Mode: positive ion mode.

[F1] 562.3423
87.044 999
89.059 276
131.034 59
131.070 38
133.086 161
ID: Ion C24H52NO13+, likely [M+NH4]+ of C24H48O13; structure open. Class: Organooxygen compounds. Observed at 8.1 min.
Peak formulas, by exact mass: 87.044 C4H7O2+; 89.059 C4H9O2+; 131.034 C5H7O4+; 133.086 C6H13O3+
Chance of each structure for C24H48O13 [M+NH4]+: CC(=O)OCCOCCOCCOCCOCCOCCOCCOCCOCCOCCOCCO (in silico), p=0.22; none of these, p=0.78

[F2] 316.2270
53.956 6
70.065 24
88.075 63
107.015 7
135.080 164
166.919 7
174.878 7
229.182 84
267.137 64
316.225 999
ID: Ion formula C20H30NO2+; adduct and structure open. Observed at 8.1 min.
Peak formulas, by exact mass: 70.065 C4H8N+; 88.075 C4H10NO+; 135.080 C9H11O+; 229.182 C16H23N+•; 316.225 C20H30NO2+ precursor

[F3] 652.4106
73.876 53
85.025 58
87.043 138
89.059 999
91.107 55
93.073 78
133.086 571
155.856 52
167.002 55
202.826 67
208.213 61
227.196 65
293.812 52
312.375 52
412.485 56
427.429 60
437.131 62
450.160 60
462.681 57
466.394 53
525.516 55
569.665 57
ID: Ion formula C28H62NO15+; adduct and structure open. This ion alone may not settle the call. Observed at 8.2 min.
Peak formulas, by exact mass: 87.043 C4H7O2+; 89.059 C4H9O2+; 133.086 C6H13O3+

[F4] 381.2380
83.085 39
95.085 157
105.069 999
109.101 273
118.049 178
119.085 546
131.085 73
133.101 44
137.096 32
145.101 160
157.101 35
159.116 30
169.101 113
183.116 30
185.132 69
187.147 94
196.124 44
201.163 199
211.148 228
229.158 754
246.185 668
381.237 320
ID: Best formula C20H32N2O5 as [M+H]+; not identified further. Observed at 8.2 min.
Peak formulas, by exact mass: 95.085 C7H11+; 105.069 C8H9+; 109.101 C8H13+; 118.049 C4H8NO3+; 119.085 C9H11+; 131.085 C10H11+; 133.101 C10H13+; 145.101 C11H13+; 169.101 C13H13+; 185.132 C14H17+; 187.147 C14H19+; 201.163 C15H21+; 229.158 C16H21O+; 246.185 C16H24NO+; 381.237 C20H33N2O5+ precursor

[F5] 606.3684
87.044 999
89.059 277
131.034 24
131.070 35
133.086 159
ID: Ion C26H56NO14+, likely [M+NH4]+ of C26H52O14; structure open. Class: Carboxylic acids and derivatives. Observed at 8.4 min.
Peak formulas, by exact mass: 87.044 C4H7O2+; 89.059 C4H9O2+; 133.086 C6H13O3+
Chance of each structure for C26H52O14 [M+NH4]+: CC(=O)OCCOCCOCCOCCOCCOCCOCCOCCOCCOCCOCCOCCO (in silico), p=0.23; none of these, p=0.77

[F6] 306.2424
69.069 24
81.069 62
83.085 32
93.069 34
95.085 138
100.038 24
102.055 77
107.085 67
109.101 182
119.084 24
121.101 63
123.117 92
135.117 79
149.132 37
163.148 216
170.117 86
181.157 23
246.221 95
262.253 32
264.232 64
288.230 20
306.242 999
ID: Ion formula C19H32NO2+; adduct and structure open. Observed at 8.4 min.
Peak formulas, by exact mass: 69.069 C5H9+; 81.069 C6H9+; 83.085 C6H11+; 93.069 C7H9+; 95.085 C7H11+; 100.038 C4H6NO2+; 102.055 C4H8NO2+; 107.085 C8H11+; 109.101 C8H13+; 121.101 C9H13+; 123.117 C9H15+; 135.117 C10H15+; 149.132 C11H17+; 163.148 C12H19+; 170.117 C9H16NO2+; 181.157 C12H21O+; 246.221 C17H28N+ (C2H4O2 lost); 262.253 C18H32N+ (CO2 lost); 264.232 C17H30NO+ (C2H2O lost); 306.242 C19H32NO2+ precursor

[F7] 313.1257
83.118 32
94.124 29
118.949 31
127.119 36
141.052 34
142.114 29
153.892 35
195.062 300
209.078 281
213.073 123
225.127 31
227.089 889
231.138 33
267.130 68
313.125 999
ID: Ion C13H22NaO7+, likely [M+Na]+ of C13H22O7; structure open. Observed at 8.6 min.
Peak formulas, by exact mass: 195.062 C8H12NaO4+; 209.078 C9H14NaO4+; 213.073 C8H14NaO5+; 227.089 C9H16NaO5+ (C4H6O2 lost); 313.125 C13H22NaO7+ precursor
Chance of each structure for C13H22O7 [M+Na]+: COC(=O)CC(C)OC(=O)CC(C)OC(=O)CC(C)O, p=0.13; none of these, p=0.87

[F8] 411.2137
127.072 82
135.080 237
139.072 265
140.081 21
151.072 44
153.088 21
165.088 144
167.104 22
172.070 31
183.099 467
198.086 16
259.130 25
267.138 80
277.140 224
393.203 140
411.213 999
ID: Ion C21H27N6O3+, likely [M+H]+ of C21H26N6O3; structure open. Class: Benzene and substituted derivatives. Observed at 8.8 min.
Peak formulas, by exact mass: 135.080 C9H11O+; 140.081 C6H10N3O+; 165.088 C6H9N6+; 167.104 C6H11N6+; 183.099 C6H11N6O+; 259.130 C12H15N6O+; 277.140 C12H17N6O2+; 393.203 C21H25N6O2+ (H2O lost); 411.213 C21H27N6O3+ precursor
Chance of each structure for C21H26N6O3 [M+H]+: CC(C)(c1ccc(O)cc1)c1ccc(OCC(O)CNc2nc(N)nc(N)n2)cc1 (in silico), p=0.21; none of these, p=0.79

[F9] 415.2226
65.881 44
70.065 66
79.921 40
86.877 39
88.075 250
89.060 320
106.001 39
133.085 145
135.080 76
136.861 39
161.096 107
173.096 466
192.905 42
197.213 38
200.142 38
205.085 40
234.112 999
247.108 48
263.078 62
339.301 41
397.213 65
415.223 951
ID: Ion C23H31N2O5+, likely [M+H]+ of C23H30N2O5; structure open. Observed at 8.9 min.
Peak formulas, by exact mass: 70.065 C4H8N+; 88.075 C4H10NO+; 135.080 C9H11O+; 161.096 C11H13O+; 173.096 C12H13O+; 234.112 C13H16NO3+; 415.223 C23H31N2O5+ precursor

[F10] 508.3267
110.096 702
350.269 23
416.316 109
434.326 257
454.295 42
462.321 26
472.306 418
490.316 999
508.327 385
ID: Ion formula C28H46NO7+; adduct and structure open. Observed at 8.9 min.
Peak formulas, by exact mass: 110.096 C7H12N+; 416.316 C26H42NO3+ (C2H4O4 lost); 434.326 C26H44NO4+ (C2H2O3 lost); 454.295 C28H40NO4+ (3 H2O lost); 472.306 C28H42NO5+ (2 H2O lost); 490.316 C28H44NO6+ (H2O lost); 508.327 C28H46NO7+ precursor

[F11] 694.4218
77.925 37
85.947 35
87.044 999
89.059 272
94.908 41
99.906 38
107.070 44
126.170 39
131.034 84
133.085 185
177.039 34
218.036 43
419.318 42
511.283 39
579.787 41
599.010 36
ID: Ion C30H64NO16+, likely [M+NH4]+ of C30H60O16; structure open. Class: Organooxygen compounds. Observed at 9.0 min.
Peak formulas, by exact mass: 87.044 C4H7O2+; 89.059 C4H9O2+; 107.070 C4H11O3+; 131.034 C5H7O4+; 133.085 C6H13O3+
Chance of each structure for C30H60O16 [M+NH4]+: CC(=O)OCCOCCOCCOCCOCCOCCOCCOCCOCCOCCOCCOCCOCCOCCO (in silico), p=0.18; none of these, p=0.82

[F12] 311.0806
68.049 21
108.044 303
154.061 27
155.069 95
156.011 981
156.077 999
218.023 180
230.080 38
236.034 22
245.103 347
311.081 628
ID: Level 2: Sulfadimethoxine | C12H14N4O4S | [M+H]+ | COc1cc(NS(=O)(=O)c2ccc(N)cc2)nc(OC)n1 A positional isomer or stereoisomer could give the same spectrum. Belongs to Benzenoids > Benzene and substituted derivatives. Observed at 9.1 min.
Peak formulas, by exact mass: 108.044 C6H6NO+; 154.061 C6H8N3O2+; 156.011 C6H6NO2S+; 156.077 C6H10N3O2+; 218.023 C6H8N3O4S+ (C6H7N lost); 245.103 C12H13N4O2+ (H2O2S lost); 311.081 C12H15N4O4S+ precursor

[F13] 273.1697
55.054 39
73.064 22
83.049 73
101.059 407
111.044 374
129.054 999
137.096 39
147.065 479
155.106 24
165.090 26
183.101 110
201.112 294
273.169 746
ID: Ion formula C14H25O5+; adduct and structure open. Observed at 9.2 min.
Peak formulas, by exact mass: 83.049 C5H7O+; 101.059 C5H9O2+; 111.044 C6H7O2+; 129.054 C6H9O3+; 147.065 C6H11O4+; 183.101 C10H15O3+ (C4H10O2 lost); 201.112 C10H17O4+ (C4H8O lost); 273.169 C14H25O5+ precursor

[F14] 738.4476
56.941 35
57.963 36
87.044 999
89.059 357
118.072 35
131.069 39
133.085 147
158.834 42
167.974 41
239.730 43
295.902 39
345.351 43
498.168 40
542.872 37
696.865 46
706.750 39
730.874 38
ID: Ion C32H68NO17+, likely [M+NH4]+ of C32H64O17; structure open. Class: Organooxygen compounds. Observed at 9.2 min.
Peak formulas, by exact mass: 87.044 C4H7O2+; 89.059 C4H9O2+; 133.085 C6H13O3+; 345.351 C25H45+
Chance of each structure for C32H64O17 [M+NH4]+: CC(=O)OCCOCCOCCOCCOCCOCCOCCOCCOCCOCCOCCOCCOCCOCCOCCO, p=0.44; none of these, p=0.56

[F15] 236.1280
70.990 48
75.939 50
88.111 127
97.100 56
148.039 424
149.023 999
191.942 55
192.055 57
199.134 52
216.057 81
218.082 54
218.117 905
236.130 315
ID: Ion C13H18NO3+, likely [M+H]+ of C13H17NO3; structure open. Class: Benzene and substituted derivatives. Observed at 9.3 min.
Peak formulas, by exact mass: 88.111 C5H14N+; 97.100 C7H13+; 148.039 C8H6NO2+ (C5H12O lost); 149.023 C8H5O3+ (C5H13N lost); 218.117 C13H16NO2+ (H2O lost); 236.130 C13H18NO3+ precursor
Chance of each structure for C13H17NO3 [M+H]+: 2-(2-methylbutylcarbamoyl)benzoic acid, CCC(C)CNC(=O)c1ccccc1C(=O)O, p=0.20; 2-(3-methylbutylcarbamoyl)benzoic acid, CC(C)CCNC(=O)c1ccccc1C(=O)O, p=0.05; none of these, p=0.75

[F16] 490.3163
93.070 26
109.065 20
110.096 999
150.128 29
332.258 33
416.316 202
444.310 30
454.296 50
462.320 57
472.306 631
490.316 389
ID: Ion formula C28H44NO6+; adduct and structure open. Observed at 9.6 min.
Peak formulas, by exact mass: 110.096 C7H12N+; 416.316 C26H42NO3+ (C2H2O3 lost); 462.320 C27H44NO5+ (CO lost); 472.306 C28H42NO5+ (H2O lost); 490.316 C28H44NO6+ precursor

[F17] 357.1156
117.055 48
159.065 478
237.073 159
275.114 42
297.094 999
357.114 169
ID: Ion C14H22NaO9+, likely [M+Na]+ of C14H22O9; structure open. Observed at 9.7 min.
Peak formulas, by exact mass: 117.055 C5H9O3+; 159.065 C7H11O4+; 237.073 C10H14NaO5+; 297.094 C12H18NaO7+ (C2H4O2 lost); 357.114 C14H22NaO9+ precursor
Chance of each structure for C14H22O9 [M+Na]+: [2-acetyloxy-3-(2,3-diacetyloxypropoxy)propyl] acetate, CC(=O)OCC(COCC(COC(C)=O)OC(C)=O)OC(C)=O, p=0.43; CC(=O)OCC(COC(C)=O)OCC(COC(C)=O)OC(C)=O, p=0.13; CC(=O)OCC(COC(C)=O)OC(COC(C)=O)COC(C)=O, p=0.09; none of these, p=0.35

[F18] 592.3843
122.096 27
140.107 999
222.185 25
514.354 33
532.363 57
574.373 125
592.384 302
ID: Ion formula C33H54NO8+; adduct and structure open. Observed at 9.8 min.
Peak formulas, by exact mass: 140.107 C8H14NO+; 532.363 C31H50NO6+ (C2H4O2 lost); 574.373 C33H52NO7+ (H2O lost); 592.384 C33H54NO8+ precursor

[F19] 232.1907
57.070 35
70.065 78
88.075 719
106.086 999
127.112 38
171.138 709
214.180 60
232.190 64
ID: Ion C12H26NO3+, likely [M+H]+ of C12H25NO3; structure open. Class: Fatty Acyls. Observed at 10.0 min.
Peak formulas, by exact mass: 70.065 C4H8N+; 88.075 C4H10NO+; 106.086 C4H12NO2+; 171.138 C10H19O2+ (C2H7NO lost); 214.180 C12H24NO2+ (H2O lost); 232.190 C12H26NO3+ precursor
Chance of each structure for C12H25NO3 [M+H]+: N,N-bis(2-hydroxyethyl)octanamide, CCCCCCCC(=O)N(CCO)CCO, p=0.40; 2-(2-hydroxyethylamino)ethyl octanoate, CCCCCCCC(=O)OCCNCCO, p=0.20; none of these, p=0.40

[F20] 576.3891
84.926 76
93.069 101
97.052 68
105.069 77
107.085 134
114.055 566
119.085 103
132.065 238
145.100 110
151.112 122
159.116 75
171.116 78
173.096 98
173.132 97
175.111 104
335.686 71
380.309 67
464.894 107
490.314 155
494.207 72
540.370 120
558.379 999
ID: Ion formula C33H54NO7+; adduct and structure open. Observed at 10.0 min.
Peak formulas, by exact mass: 93.069 C7H9+; 105.069 C8H9+; 107.085 C8H11+; 114.055 C5H8NO2+; 119.085 C9H11+; 132.065 C5H10NO3+; 145.100 C11H13+; 151.112 C10H15O+; 159.116 C12H15+; 171.116 C13H15+; 173.096 C12H13O+; 173.132 C13H17+; 175.111 C12H15O+; 558.379 C33H52NO6+ (H2O lost)

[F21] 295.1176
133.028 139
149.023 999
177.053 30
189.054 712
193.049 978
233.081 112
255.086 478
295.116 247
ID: Ion formula C15H19O6+; adduct and structure open. Class: Benzene and substituted derivatives. Observed at 10.0 min.
Peak formulas, by exact mass: 133.028 C8H5O2+; 149.023 C8H5O3+; 189.054 C11H9O3+; 193.049 C10H9O4+; 233.081 C13H13O4+ (C2H6O2 lost); 255.086 C12H15O6+ (C3H4 lost); 295.116 C15H19O6+ precursor

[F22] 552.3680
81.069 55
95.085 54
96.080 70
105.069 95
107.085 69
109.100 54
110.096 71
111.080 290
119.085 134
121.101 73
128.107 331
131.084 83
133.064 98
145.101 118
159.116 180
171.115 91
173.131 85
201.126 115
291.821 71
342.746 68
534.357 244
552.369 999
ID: Ion formula C34H50NO5+; adduct and structure open. Observed at 10.1 min.
Peak formulas, by exact mass: 81.069 C6H9+; 95.085 C7H11+; 96.080 C6H10N+; 105.069 C8H9+; 107.085 C8H11+; 109.100 C8H13+; 110.096 C7H12N+; 111.080 C7H11O+; 119.085 C9H11+; 121.101 C9H13+; 128.107 C7H14NO+; 133.064 C9H9O+; 145.101 C11H13+; 159.116 C12H15+; 173.131 C13H17+; 534.357 C34H48NO4+ (H2O lost); 552.369 C34H50NO5+ precursor

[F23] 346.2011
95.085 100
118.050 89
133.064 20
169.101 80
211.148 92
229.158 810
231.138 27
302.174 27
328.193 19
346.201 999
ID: Ion formula C20H28NO4+; adduct and structure open. Observed at 10.2 min.
Peak formulas, by exact mass: 95.085 C7H11+; 118.050 C4H8NO3+; 169.101 C13H13+; 211.148 C16H19+; 229.158 C16H21O+; 346.201 C20H28NO4+ precursor

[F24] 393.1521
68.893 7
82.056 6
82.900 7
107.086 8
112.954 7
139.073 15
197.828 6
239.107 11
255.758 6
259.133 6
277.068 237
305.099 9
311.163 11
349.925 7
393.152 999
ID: Ion formula C18H26NaO8+; adduct and structure open. Observed at 10.2 min.
Peak formulas, by exact mass: 139.073 C6H12NaO2+; 239.107 C16H15O2+; 277.068 C12H14NaO6+; 393.152 C18H26NaO8+ precursor

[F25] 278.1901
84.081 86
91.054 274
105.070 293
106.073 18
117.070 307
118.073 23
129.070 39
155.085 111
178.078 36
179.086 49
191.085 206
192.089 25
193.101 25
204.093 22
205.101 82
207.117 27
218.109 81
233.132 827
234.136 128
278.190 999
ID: [M+H]+ of Amitriptyline (C20H23N); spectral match. C(C=C1c2ccccc2CCc2ccccc21)CN(C)C. Belongs to Dibenzocycloheptenes. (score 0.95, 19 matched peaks). Observed at 10.2 min.
Peak formulas, by exact mass: 84.081 C5H10N+; 91.054 C7H7+ benzyl/tropylium; 105.070 C8H9+; 117.070 C9H9+; 129.070 C10H9+; 155.085 C12H11+; 179.086 C14H11+ (C6H13N lost); 191.085 C15H11+ (C5H13N lost); 193.101 C15H13+ (C5H11N lost); 205.101 C16H13+ (C4H11N lost); 207.117 C16H15+ (C4H9N lost); 233.132 C18H17+ (C2H7N lost); 278.190 C20H24N+ precursor

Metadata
Source given for the study: environmental samples
Instrument: Q Exactive
Preparation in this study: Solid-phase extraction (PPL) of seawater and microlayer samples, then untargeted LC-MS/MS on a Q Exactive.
Extract: solid-phase extraction (PPL)
Setting: seaspray mesocosm
Material: sea surface microlayer
Title: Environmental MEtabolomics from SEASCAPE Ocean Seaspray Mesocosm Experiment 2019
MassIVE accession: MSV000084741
